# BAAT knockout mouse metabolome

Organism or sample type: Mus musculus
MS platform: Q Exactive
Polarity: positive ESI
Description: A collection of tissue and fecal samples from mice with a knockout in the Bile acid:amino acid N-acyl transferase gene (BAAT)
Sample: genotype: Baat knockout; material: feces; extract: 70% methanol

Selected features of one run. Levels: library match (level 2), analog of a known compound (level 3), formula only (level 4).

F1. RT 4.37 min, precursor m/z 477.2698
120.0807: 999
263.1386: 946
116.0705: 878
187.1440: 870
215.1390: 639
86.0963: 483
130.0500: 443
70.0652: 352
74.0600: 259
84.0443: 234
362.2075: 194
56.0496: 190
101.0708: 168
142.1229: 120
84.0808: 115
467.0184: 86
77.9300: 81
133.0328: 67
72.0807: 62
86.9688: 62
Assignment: Likely formula C24H36N4O6 ([M+H]+, ion C24H37N4O6+).
Structure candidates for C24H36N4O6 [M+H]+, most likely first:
CCC(C)C(NC(=O)C(N)C(C)O)C(=O)NC(Cc1ccccc1)C(=O)N1CCCC1C(=O)O (in silico) 0.19
CC(C)CC(NC(=O)C(N)C(C)O)C(=O)NC(Cc1ccccc1)C(=O)N1CCCC1C(=O)O (in silico) 0.03
not listed 0.78

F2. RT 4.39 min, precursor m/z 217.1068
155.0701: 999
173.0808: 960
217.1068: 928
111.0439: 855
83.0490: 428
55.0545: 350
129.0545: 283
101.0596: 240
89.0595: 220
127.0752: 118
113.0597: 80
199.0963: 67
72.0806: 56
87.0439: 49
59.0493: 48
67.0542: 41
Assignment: Composition C10H17O5+; not identified further.

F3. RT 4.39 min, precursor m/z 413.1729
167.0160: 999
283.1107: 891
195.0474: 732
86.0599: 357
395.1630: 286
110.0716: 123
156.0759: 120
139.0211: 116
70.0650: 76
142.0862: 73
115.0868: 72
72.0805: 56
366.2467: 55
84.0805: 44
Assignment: Likely formula C19H28N2O6S ([M+H]+, ion C19H29N2O6S+).

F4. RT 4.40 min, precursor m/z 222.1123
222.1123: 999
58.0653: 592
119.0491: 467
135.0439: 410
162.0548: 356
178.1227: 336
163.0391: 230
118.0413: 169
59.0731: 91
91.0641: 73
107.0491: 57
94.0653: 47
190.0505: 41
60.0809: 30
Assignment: Composition C12H16NO3+; not identified further.

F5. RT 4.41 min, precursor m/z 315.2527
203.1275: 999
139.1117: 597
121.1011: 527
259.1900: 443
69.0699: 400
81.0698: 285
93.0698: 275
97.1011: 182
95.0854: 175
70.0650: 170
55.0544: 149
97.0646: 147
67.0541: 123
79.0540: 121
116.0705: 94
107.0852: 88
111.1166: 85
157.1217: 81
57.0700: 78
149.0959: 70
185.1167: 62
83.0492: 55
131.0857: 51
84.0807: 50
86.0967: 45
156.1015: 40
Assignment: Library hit: Dibutyl sebacate; C18H34O4; [M+H]+; CCCCOC(=O)CCCCCCCCC(=O)OCCCC.

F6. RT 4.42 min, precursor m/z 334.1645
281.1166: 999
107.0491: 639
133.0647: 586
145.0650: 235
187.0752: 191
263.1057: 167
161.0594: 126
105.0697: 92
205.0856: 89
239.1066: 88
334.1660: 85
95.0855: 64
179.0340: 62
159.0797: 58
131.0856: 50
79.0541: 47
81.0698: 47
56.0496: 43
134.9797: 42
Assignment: Fragment formulas: 281.1166 C18H17O3+, 145.0650 C10H9O+, 133.0647 C9H9O+, 107.0491 C7H7O+. Likely formula C18H20O5 ([M+NH4]+, ion C18H24NO5+).

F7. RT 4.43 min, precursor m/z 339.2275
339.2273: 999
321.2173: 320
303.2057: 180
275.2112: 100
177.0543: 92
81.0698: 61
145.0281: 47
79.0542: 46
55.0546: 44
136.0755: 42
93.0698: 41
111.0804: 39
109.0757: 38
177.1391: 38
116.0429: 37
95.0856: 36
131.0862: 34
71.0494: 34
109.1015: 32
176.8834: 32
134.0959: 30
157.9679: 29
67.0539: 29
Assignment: Peaks explained: 321.2173 C18H29N2O3+, 303.2057 C18H27N2O2+, 275.2112 C17H27N2O+, 177.0543 C10H9O3+, 145.0281 C9H5O2+, 81.0698 C6H9+. Composition C18H31N2O4+; not identified further.
Structure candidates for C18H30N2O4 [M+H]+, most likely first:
O=C(O)CCCCCCCC1=NN=C1CCCCCCCC(=O)O (in silico) 0.07
9,13-dinitrosooctadeca-9,12-dienoic acid, CCCCCC(=CCC=C(CCCCCCCC(=O)O)N=O)N=O 0.03
not listed 0.90

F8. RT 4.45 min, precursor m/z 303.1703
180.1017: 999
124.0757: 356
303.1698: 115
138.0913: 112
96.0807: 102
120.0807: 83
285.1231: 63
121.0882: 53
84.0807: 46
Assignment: Composition C17H23N2O3+; not identified further.
